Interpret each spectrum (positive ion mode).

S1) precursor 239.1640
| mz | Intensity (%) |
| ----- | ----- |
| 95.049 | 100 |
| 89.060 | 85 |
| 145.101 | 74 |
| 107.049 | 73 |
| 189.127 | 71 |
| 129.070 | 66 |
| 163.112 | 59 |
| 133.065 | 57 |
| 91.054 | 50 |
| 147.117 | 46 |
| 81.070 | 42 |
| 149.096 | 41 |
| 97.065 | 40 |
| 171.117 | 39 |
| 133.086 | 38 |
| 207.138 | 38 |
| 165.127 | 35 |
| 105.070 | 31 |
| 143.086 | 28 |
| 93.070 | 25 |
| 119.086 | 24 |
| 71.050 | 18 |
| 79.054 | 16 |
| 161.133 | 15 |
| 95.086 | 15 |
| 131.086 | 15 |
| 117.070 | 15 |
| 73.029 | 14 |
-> C14H23O3+; most likely C14H22O3 as [M+H]+. No structure assigned. (p = 0.92). Retention time: 3.9 min.
Annotated peaks: 71.050 C4H7O+; 73.029 C3H5O2+; 79.054 C6H7+; 81.070 C6H9+; 91.054 C7H7+; 93.070 C7H9+; 95.049 C6H7O+; 95.086 C7H11+; 97.065 C6H9O+; 105.070 C8H9+; 107.049 C7H7O+; 117.070 C9H9+; 119.086 C9H11+; 129.070 C10H9+; 131.086 C10H11+; 143.086 C11H11+ (loss of C3H12O3); 145.101 C11H13+ (loss of C3H10O3); 147.117 C11H15+ (loss of C3H8O3); 149.096 C10H13O+ (loss of C4H10O2); 161.133 C12H17+ (loss of C2H6O3); 163.112 C11H15O+ (loss of C3H8O2); 165.127 C11H17O+ (loss of C3H6O2); 171.117 C13H15+ (loss of CH8O3); 189.127 C13H17O+ (loss of CH6O2); 207.138 C13H19O2+ (loss of CH4O)

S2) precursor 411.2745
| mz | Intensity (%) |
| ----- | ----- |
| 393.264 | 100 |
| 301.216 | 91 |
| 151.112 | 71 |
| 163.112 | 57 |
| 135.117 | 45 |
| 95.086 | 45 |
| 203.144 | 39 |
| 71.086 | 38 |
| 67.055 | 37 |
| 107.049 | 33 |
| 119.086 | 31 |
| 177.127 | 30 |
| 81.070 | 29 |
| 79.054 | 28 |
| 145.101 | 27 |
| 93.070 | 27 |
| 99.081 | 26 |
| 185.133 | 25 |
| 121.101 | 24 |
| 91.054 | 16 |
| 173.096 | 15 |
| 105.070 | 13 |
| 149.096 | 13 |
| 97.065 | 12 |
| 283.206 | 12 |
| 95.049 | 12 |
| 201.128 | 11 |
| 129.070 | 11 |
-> Composition C23H39O6+; not identified further. (p = 0.98). Retention time: 3.4 min.
Annotated peaks: 67.055 C5H7+; 71.086 C5H11+; 79.054 C6H7+; 81.070 C6H9+; 91.054 C7H7+; 93.070 C7H9+; 95.049 C6H7O+; 95.086 C7H11+; 97.065 C6H9O+; 99.081 C6H11O+; 105.070 C8H9+; 107.049 C7H7O+; 119.086 C9H11+; 121.101 C9H13+; 129.070 C10H9+; 135.117 C10H15+; 145.101 C11H13+; 149.096 C10H13O+; 151.112 C10H15O+; 163.112 C11H15O+; 173.096 C12H13O+; 177.127 C12H17O+; 185.133 C14H17+; 201.128 C14H17O+; 203.144 C14H19O+; 283.206 C20H27O+; 301.216 C20H29O2+; 393.264 C23H37O5+ (loss of H2O)

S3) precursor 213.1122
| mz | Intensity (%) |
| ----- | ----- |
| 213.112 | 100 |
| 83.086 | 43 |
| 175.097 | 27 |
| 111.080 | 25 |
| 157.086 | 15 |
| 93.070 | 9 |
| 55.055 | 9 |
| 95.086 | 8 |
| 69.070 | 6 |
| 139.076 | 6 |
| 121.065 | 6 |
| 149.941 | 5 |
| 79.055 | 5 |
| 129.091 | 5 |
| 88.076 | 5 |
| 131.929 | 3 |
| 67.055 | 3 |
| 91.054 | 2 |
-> Composition C11H17O4+; not identified further. (p = 0.99). Retention time: 2.0 min.
Annotated peaks: 55.055 C4H7+; 67.055 C5H7+; 69.070 C5H9+; 79.055 C6H7+; 83.086 C6H11+; 91.054 C7H7+; 93.070 C7H9+; 95.086 C7H11+; 111.080 C7H11O+; 121.065 C8H9O+ (loss of C3H8O3); 129.091 C7H13O2+ (loss of C4H4O2); 139.076 C8H11O2+ (loss of C3H6O2); 157.086 C8H13O3+ (loss of C3H4O); 175.097 C8H15O4+ (loss of C3H2); 213.112 precursor
Structure candidates, most likely first: 8-oxo-8-prop-2-ynoxyoctanoic acid, C#CCOC(=O)CCCCCCC(=O)O as [M+H]+, p=0.26; 8-(oxiran-2-ylmethoxy)-8-oxooctanoic acid, O=C(O)CCCCCCC(=O)OCC1CO1 as [M+H-H2O]+, p=0.12; none of these, p=0.62

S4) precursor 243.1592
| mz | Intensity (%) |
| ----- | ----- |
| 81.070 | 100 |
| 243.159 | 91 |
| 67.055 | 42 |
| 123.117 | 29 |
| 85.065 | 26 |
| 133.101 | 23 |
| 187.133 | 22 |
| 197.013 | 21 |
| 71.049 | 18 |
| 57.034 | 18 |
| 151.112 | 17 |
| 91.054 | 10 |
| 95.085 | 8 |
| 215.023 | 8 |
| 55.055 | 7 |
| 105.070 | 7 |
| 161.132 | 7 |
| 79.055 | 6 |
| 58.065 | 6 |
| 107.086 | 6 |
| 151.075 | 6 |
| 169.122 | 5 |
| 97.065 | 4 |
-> Composition C13H23O4+; not identified further. (p = 1.00). Retention time: 2.7 min.
Annotated peaks: 55.055 C4H7+; 57.034 C3H5O+; 67.055 C5H7+; 71.049 C4H7O+; 79.055 C6H7+; 81.070 C6H9+; 85.065 C5H9O+; 91.054 C7H7+; 95.085 C7H11+; 97.065 C6H9O+; 105.070 C8H9+; 107.086 C8H11+; 123.117 C9H15+; 133.101 C10H13+; 151.112 C10H15O+ (loss of C3H8O3); 161.132 C12H17+ (loss of CH6O4); 169.122 C10H17O2+ (loss of C3H6O2); 187.133 C10H19O3+ (loss of C3H4O); 243.159 precursor
Structure candidates for C13H22O4 [M+H]+, most likely first: O=C(CCCCCCCC1CO1)OCC1CO1 (in silico), p=0.08; none of these, p=0.92

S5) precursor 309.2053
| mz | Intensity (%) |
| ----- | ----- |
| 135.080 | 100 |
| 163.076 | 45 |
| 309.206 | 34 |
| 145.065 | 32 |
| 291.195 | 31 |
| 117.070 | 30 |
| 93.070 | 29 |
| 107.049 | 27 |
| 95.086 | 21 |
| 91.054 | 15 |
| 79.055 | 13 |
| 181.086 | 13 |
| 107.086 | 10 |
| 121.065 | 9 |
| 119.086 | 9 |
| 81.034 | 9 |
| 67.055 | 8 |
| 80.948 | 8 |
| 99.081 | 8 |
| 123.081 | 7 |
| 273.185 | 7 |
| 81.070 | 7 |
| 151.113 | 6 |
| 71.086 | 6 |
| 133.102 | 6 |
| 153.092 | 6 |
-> Composition C18H29O4+; not identified further. (p = 1.00). Retention time: 3.2 min.
Annotated peaks: 67.055 C5H7+; 71.086 C5H11+; 79.055 C6H7+; 81.034 C5H5O+; 81.070 C6H9+; 91.054 C7H7+; 93.070 C7H9+; 95.086 C7H11+; 99.081 C6H11O+; 107.049 C7H7O+; 107.086 C8H11+; 117.070 C9H9+; 119.086 C9H11+; 121.065 C8H9O+; 123.081 C8H11O+; 133.102 C10H13+; 135.080 C9H11O+; 145.065 C10H9O+; 151.113 C10H15O+; 153.092 C9H13O2+; 163.076 C10H11O2+; 181.086 C10H13O3+; 273.185 C18H25O2+ (loss of 2 H2O); 291.195 C18H27O3+ (loss of H2O); 309.206 precursor

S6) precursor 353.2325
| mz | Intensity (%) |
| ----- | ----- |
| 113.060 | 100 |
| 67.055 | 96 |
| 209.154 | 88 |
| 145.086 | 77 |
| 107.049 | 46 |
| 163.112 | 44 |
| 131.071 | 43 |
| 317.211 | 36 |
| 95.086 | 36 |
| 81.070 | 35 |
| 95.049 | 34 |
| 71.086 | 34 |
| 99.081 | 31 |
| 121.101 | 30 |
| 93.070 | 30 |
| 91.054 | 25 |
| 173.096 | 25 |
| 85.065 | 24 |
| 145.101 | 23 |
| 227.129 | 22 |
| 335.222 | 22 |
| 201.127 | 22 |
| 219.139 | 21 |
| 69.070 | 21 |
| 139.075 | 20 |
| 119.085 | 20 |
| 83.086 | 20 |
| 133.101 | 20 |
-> Composition C20H33O5+; not identified further. (p = 1.00). Retention time: 3.9 min.
Annotated peaks: 67.055 C5H7+; 69.070 C5H9+; 71.086 C5H11+; 81.070 C6H9+; 83.086 C6H11+; 85.065 C5H9O+; 91.054 C7H7+; 93.070 C7H9+; 95.049 C6H7O+; 95.086 C7H11+; 99.081 C6H11O+; 107.049 C7H7O+; 113.060 C6H9O2+; 119.085 C9H11+; 121.101 C9H13+; 131.071 C6H11O3+; 133.101 C10H13+; 139.075 C8H11O2+; 145.086 C7H13O3+; 145.101 C11H13+; 163.112 C11H15O+; 173.096 C12H13O+; 209.154 C13H21O2+; 219.139 C14H19O2+; 227.129 C12H19O4+; 317.211 C20H29O3+ (loss of 2 H2O); 335.222 C20H31O4+ (loss of H2O)

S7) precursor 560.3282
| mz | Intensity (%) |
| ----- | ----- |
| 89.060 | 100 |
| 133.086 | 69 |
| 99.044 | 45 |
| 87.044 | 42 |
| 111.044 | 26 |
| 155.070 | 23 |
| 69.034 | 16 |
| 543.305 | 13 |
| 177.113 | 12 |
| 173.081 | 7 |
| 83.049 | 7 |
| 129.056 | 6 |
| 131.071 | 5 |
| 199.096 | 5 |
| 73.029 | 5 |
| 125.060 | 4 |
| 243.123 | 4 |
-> C24H50NO13+; most likely C24H46O13 as [M+NH4]+. No structure assigned. (p = 0.97). Retention time: 2.0 min.
Annotated peaks: 69.034 C4H5O+; 73.029 C3H5O2+; 83.049 C5H7O+; 87.044 C4H7O2+; 89.060 C4H9O2+; 99.044 C5H7O2+; 111.044 C6H7O2+; 125.060 C7H9O2+; 129.056 C6H9O3+; 131.071 C6H11O3+; 133.086 C6H13O3+; 155.070 C8H11O3+; 173.081 C8H13O4+; 177.113 C8H17O4+; 199.096 C10H15O4+; 243.123 C12H19O5+; 543.305 C24H47O13+ (loss of NH3)

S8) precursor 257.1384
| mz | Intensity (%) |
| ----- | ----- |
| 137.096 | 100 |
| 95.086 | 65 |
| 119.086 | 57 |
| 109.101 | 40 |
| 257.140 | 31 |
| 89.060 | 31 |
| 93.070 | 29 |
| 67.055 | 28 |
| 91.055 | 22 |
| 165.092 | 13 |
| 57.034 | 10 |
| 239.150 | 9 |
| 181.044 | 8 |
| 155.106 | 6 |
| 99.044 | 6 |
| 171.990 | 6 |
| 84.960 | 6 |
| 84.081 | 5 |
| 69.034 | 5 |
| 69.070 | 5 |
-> Composition C13H21O5+; not identified further. (p = 0.90). Retention time: 2.4 min.
Annotated peaks: 57.034 C3H5O+; 67.055 C5H7+; 69.034 C4H5O+; 69.070 C5H9+; 89.060 C4H9O2+; 91.055 C7H7+; 93.070 C7H9+; 95.086 C7H11+; 99.044 C5H7O2+; 109.101 C8H13+; 119.086 C9H11+; 137.096 C9H13O+; 155.106 C9H15O2+; 165.092 C10H13O2+ (loss of C3H8O3); 257.140 precursor

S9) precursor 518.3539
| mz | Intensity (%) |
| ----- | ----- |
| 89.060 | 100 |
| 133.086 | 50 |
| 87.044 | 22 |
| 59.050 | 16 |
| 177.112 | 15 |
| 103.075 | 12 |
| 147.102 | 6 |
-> C23H52NO11+; most likely C23H48O11 as [M+NH4]+. No structure assigned. Class: Organooxygen compounds. (p = 0.97). Retention time: 2.4 min.
Annotated peaks: 59.050 C3H7O+; 87.044 C4H7O2+; 89.060 C4H9O2+; 103.075 C5H11O2+; 133.086 C6H13O3+; 147.102 C7H15O3+; 177.112 C8H17O4+

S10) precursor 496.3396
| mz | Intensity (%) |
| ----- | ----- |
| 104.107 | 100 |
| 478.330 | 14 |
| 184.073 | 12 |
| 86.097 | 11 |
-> Composition C24H51NO7P+; not identified further. Class: Glycerophospholipids. (p = 1.00). Retention time: 3.4 min.
Annotated peaks: 86.097 C5H12N+; 104.107 C5H14NO+; 184.073 C5H15NO4P+; 478.330 C24H49NO6P+ (loss of H2O)

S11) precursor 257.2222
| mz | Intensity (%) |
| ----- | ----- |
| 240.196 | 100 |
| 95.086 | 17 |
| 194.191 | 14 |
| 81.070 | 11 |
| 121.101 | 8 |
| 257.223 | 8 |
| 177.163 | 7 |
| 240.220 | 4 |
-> C14H29N2O2+; most likely C14H28N2O2 as [M+H]+. No structure assigned. Class: Fatty Acyls. (p = 0.78). Retention time: 2.9 min.
Annotated peaks: 81.070 C6H9+; 95.086 C7H11+; 121.101 C9H13+; 177.163 C13H21+ (loss of CH8N2O2); 194.191 C13H24N+ (loss of CH5NO2); 240.196 C14H26NO2+ (loss of NH3); 257.223 precursor
Structure candidates, most likely first: tetradecanediamide, NC(=O)CCCCCCCCCCCCC(N)=O as [M+H]+, p=0.44; 13-cyanotridecanoic acid, N#CCCCCCCCCCCCCC(=O)O as [M+NH4]+, p=0.07; none of these, p=0.49

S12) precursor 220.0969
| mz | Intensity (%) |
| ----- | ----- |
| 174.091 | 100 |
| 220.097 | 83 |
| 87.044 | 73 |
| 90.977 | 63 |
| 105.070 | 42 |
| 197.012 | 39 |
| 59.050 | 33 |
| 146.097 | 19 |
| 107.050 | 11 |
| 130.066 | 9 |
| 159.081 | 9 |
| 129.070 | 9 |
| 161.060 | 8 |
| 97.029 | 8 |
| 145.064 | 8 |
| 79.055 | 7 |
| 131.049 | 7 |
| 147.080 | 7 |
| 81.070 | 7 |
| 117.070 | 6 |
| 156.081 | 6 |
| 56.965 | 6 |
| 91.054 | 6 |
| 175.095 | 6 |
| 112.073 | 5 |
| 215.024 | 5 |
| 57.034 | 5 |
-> Composition C12H14NO3+; not identified further. (p = 1.00). Retention time: 2.1 min.
Annotated peaks: 57.034 C3H5O+; 59.050 C3H7O+; 79.055 C6H7+; 81.070 C6H9+; 87.044 C4H7O2+; 91.054 C7H7+; 97.029 C5H5O2+; 105.070 C8H9+; 107.050 C7H7O+; 117.070 C9H9+; 129.070 C10H9+ (loss of C2H5NO3); 130.066 C9H8N+ (loss of C3H6O3); 131.049 C9H7O+ (loss of C3H7NO2); 145.064 C10H9O+ (loss of C2H5NO2); 146.097 C10H12N+ (loss of C2H2O3); 147.080 C10H11O+ (loss of C2H3NO2); 156.081 C11H10N+ (loss of CH2O2 + H2O); 159.081 C11H11O+ (loss of CH3NO2); 161.060 C10H9O2+ (loss of C2H5NO); 174.091 C11H12NO+ (loss of CH2O2); 220.097 precursor

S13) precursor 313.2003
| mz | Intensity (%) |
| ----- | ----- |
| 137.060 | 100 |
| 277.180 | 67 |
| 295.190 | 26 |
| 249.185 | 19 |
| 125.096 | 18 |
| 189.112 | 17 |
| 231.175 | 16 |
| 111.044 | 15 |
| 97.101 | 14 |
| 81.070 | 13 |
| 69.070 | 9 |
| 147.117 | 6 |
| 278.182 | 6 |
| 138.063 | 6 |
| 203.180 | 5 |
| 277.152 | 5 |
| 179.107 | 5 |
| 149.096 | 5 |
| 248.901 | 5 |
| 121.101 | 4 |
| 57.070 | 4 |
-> Composition C17H29O5+; not identified further. (p = 0.99). Retention time: 3.5 min.
Annotated peaks: 57.070 C4H9+; 69.070 C5H9+; 81.070 C6H9+; 97.101 C7H13+; 111.044 C6H7O2+; 121.101 C9H13+; 125.096 C8H13O+; 137.060 C8H9O2+; 147.117 C11H15+; 149.096 C10H13O+; 179.107 C11H15O2+; 189.112 C9H17O4+; 203.180 C15H23+; 231.175 C16H23O+ (loss of CH6O4); 249.185 C16H25O2+ (loss of CH2O2 + H2O); 277.180 C17H25O3+ (loss of 2 H2O); 295.190 C17H27O4+ (loss of H2O)

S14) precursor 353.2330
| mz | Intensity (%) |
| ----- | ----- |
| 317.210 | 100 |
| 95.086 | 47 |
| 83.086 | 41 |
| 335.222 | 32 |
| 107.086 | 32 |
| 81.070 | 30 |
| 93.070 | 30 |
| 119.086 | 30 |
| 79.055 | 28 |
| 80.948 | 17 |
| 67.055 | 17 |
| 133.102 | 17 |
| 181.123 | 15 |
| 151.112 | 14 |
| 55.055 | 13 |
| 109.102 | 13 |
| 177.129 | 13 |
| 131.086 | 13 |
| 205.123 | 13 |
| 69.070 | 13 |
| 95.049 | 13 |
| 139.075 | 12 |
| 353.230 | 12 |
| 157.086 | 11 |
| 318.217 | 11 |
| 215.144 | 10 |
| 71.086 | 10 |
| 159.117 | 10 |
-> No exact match. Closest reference: FA 18:2;O3 ([M+H-H2O]+ 311.2217), shifted by +42.0106 (+C2H2O). That gives C20H33O5+. The scaffold is a hypothesis. Retention time: 3.5 min.
Annotated peaks: 55.055 C4H7+; 67.055 C5H7+; 69.070 C5H9+; 79.055 C6H7+; 81.070 C6H9+; 83.086 C6H11+; 93.070 C7H9+; 95.049 C6H7O+; 95.086 C7H11+; 107.086 C8H11+; 109.102 C8H13+; 119.086 C9H11+; 131.086 C10H11+; 133.102 C10H13+; 139.075 C8H11O2+; 151.112 C10H15O+; 159.117 C12H15+; 205.123 C13H17O2+; 317.210 C20H29O3+ (loss of 2 H2O); 335.222 C20H31O4+ (loss of H2O); 353.230 precursor

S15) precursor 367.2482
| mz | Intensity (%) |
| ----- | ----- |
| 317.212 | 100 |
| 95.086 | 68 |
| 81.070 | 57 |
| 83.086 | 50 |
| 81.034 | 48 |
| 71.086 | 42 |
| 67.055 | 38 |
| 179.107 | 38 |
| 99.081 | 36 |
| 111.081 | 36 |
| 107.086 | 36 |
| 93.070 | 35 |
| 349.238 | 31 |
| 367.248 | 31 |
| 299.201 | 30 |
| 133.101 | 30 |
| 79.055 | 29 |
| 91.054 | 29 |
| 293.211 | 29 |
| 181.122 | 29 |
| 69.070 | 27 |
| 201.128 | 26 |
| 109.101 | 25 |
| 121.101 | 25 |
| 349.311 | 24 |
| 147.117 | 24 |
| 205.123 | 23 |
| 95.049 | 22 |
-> Composition C21H35O5+; not identified further. (p = 0.99). Retention time: 3.9 min.
Annotated peaks: 67.055 C5H7+; 69.070 C5H9+; 71.086 C5H11+; 79.055 C6H7+; 81.034 C5H5O+; 81.070 C6H9+; 83.086 C6H11+; 91.054 C7H7+; 93.070 C7H9+; 95.049 C6H7O+; 95.086 C7H11+; 99.081 C6H11O+; 107.086 C8H11+; 109.101 C8H13+; 111.081 C7H11O+; 121.101 C9H13+; 133.101 C10H13+; 147.117 C11H15+; 179.107 C11H15O2+; 181.122 C11H17O2+; 201.128 C14H17O+; 205.123 C13H17O2+; 293.211 C18H29O3+ (loss of C3H6O2); 299.201 C20H27O2+ (loss of CH8O3); 317.212 C20H29O3+ (loss of CH6O2); 349.238 C21H33O4+ (loss of H2O); 367.248 precursor

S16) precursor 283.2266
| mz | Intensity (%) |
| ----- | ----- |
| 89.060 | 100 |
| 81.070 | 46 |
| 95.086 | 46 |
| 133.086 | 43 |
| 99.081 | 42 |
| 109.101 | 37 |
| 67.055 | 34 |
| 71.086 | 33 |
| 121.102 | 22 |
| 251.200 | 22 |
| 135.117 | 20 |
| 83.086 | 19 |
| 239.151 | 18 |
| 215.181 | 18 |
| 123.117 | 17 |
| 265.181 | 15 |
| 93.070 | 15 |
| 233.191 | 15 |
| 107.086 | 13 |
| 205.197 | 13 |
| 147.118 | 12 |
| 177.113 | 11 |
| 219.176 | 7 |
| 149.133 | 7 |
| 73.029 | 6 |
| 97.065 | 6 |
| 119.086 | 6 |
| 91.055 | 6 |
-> Composition C17H31O3+; not identified further. (p = 0.99). Retention time: 3.7 min.
Annotated peaks: 67.055 C5H7+; 71.086 C5H11+; 73.029 C3H5O2+; 81.070 C6H9+; 83.086 C6H11+; 91.055 C7H7+; 93.070 C7H9+; 95.086 C7H11+; 97.065 C6H9O+; 99.081 C6H11O+; 107.086 C8H11+; 109.101 C8H13+; 119.086 C9H11+; 121.102 C9H13+; 123.117 C9H15+; 135.117 C10H15+; 147.118 C11H15+; 149.133 C11H17+; 215.181 C16H23+ (loss of CH8O3); 219.176 C15H23O+ (loss of C2H8O2); 233.191 C16H25O+ (loss of CH6O2); 251.200 C16H27O2+ (loss of CH4O)

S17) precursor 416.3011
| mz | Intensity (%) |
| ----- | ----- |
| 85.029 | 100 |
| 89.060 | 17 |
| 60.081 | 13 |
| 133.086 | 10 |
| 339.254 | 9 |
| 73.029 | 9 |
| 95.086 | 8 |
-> CAR 15:1;O2, C22H41NO6, [M+H]+; acylcarnitine by its class-specific fragments. Retention time: 3.6 min.
Annotated peaks: 60.081 C3H10N+; 73.029 C3H5O2+; 85.029 C4H5O2+; 95.086 C7H11+; 339.254 C20H35O4+ (loss of C2H7NO2)

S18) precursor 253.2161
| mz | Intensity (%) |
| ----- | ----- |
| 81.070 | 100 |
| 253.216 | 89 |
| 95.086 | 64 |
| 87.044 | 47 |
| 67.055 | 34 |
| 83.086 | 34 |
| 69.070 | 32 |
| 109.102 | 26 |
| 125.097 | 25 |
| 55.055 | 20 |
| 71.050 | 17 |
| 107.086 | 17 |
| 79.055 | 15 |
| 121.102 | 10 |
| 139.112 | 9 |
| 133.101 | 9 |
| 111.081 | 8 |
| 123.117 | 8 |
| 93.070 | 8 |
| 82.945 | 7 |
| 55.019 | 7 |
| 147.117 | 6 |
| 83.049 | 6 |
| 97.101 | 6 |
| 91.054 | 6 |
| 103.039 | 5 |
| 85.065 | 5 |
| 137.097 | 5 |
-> Composition C16H29O2+; not identified further. (p = 1.00). Retention time: 3.3 min.
Annotated peaks: 55.019 C3H3O+; 55.055 C4H7+; 67.055 C5H7+; 69.070 C5H9+; 71.050 C4H7O+; 79.055 C6H7+; 81.070 C6H9+; 83.049 C5H7O+; 83.086 C6H11+; 85.065 C5H9O+; 87.044 C4H7O2+; 91.054 C7H7+; 93.070 C7H9+; 95.086 C7H11+; 97.101 C7H13+; 107.086 C8H11+; 109.102 C8H13+; 111.081 C7H11O+; 121.102 C9H13+; 123.117 C9H15+; 125.097 C8H13O+; 133.101 C10H13+; 137.097 C9H13O+; 139.112 C9H15O+; 253.216 precursor

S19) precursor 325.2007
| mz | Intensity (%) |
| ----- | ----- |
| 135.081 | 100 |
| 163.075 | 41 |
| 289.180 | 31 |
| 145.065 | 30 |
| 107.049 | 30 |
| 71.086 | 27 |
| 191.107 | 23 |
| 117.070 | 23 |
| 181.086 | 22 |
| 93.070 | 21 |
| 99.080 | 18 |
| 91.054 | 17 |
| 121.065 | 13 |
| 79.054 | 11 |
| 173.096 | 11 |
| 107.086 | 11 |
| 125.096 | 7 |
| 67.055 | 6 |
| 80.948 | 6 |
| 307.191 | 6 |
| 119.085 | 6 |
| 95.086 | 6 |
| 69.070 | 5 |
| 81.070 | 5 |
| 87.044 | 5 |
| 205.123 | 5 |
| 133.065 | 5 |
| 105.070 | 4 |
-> Composition C18H29O5+; not identified further. (p = 1.00). Retention time: 3.5 min.
Annotated peaks: 67.055 C5H7+; 69.070 C5H9+; 71.086 C5H11+; 79.054 C6H7+; 81.070 C6H9+; 87.044 C4H7O2+; 91.054 C7H7+; 93.070 C7H9+; 95.086 C7H11+; 99.080 C6H11O+; 105.070 C8H9+; 107.049 C7H7O+; 107.086 C8H11+; 117.070 C9H9+; 119.085 C9H11+; 121.065 C8H9O+; 125.096 C8H13O+; 133.065 C9H9O+; 135.081 C9H11O+; 145.065 C10H9O+; 163.075 C10H11O2+; 173.096 C12H13O+; 181.086 C10H13O3+; 191.107 C12H15O2+; 205.123 C13H17O2+; 289.180 C18H25O3+ (loss of 2 H2O); 307.191 C18H27O4+ (loss of H2O)

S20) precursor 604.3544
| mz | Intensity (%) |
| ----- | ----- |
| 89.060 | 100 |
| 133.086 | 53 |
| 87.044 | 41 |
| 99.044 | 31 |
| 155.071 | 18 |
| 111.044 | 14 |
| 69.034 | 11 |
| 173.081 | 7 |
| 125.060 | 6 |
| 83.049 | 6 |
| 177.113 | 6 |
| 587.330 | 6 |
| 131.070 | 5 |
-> C26H54NO14+; most likely C26H50O14 as [M+NH4]+. No structure assigned. (p = 0.95). Retention time: 2.1 min.
Annotated peaks: 69.034 C4H5O+; 83.049 C5H7O+; 87.044 C4H7O2+; 89.060 C4H9O2+; 99.044 C5H7O2+; 111.044 C6H7O2+; 125.060 C7H9O2+; 131.070 C6H11O3+; 133.086 C6H13O3+; 155.071 C8H11O3+; 173.081 C8H13O4+; 177.113 C8H17O4+; 587.330 C26H51O14+ (loss of NH3)

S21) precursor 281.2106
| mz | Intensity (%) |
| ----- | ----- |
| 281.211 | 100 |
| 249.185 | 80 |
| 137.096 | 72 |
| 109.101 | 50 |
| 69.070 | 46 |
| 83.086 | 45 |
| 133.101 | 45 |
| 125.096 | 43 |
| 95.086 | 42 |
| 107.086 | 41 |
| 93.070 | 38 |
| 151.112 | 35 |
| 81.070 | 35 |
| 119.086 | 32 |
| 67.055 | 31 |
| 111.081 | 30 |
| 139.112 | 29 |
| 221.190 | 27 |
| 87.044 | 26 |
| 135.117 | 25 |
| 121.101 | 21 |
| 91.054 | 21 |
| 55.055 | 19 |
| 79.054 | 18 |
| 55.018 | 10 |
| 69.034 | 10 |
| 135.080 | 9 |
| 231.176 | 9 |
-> Composition C17H29O3+; not identified further. (p = 1.00). Retention time: 3.8 min.
Annotated peaks: 55.018 C3H3O+; 55.055 C4H7+; 67.055 C5H7+; 69.034 C4H5O+; 69.070 C5H9+; 79.054 C6H7+; 81.070 C6H9+; 83.086 C6H11+; 87.044 C4H7O2+; 91.054 C7H7+; 93.070 C7H9+; 95.086 C7H11+; 107.086 C8H11+; 109.101 C8H13+; 111.081 C7H11O+; 119.086 C9H11+; 121.101 C9H13+; 125.096 C8H13O+; 133.101 C10H13+; 135.080 C9H11O+; 135.117 C10H15+; 137.096 C9H13O+; 139.112 C9H15O+; 151.112 C10H15O+; 221.190 C15H25O+ (loss of C2H4O2); 231.176 C16H23O+ (loss of CH6O2); 249.185 C16H25O2+ (loss of CH4O); 281.211 precursor

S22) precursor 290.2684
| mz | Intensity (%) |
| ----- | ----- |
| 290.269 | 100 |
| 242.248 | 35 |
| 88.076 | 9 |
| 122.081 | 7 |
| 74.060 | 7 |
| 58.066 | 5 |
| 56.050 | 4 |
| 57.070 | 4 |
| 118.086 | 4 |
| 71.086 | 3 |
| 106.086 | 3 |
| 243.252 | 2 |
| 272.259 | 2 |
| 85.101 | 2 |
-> C16H36NO3+; most likely C16H35NO3 as [M+H]+. No structure assigned. Class: Organonitrogen compounds. (p = 0.90). Retention time: 3.5 min.
Annotated peaks: 56.050 C3H6N+; 57.070 C4H9+; 58.066 C3H8N+; 71.086 C5H11+; 74.060 C3H8NO+; 85.101 C6H13+; 88.076 C4H10NO+; 106.086 C4H12NO2+; 118.086 C5H12NO2+; 122.081 C4H12NO3+; 242.248 C15H32NO+ (loss of CH4O2); 272.259 C16H34NO2+ (loss of H2O); 290.269 precursor
Structure candidates for C16H35NO3 [M+H]+, most likely first: N,N-bis(2-hydroxyethyl)dodecan-1-amine oxide, CCCCCCCCCCCC[N+]([O-])(CCO)CCO, p=0.49; none of these, p=0.51

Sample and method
Source given for the study: environmental samples
MS platform: Q Exactive
Preparation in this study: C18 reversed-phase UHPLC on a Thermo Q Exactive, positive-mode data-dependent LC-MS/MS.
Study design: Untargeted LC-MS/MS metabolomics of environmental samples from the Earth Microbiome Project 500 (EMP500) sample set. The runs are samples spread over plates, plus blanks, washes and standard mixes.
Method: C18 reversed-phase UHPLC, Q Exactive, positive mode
Title: EMP 500 Metabolomics
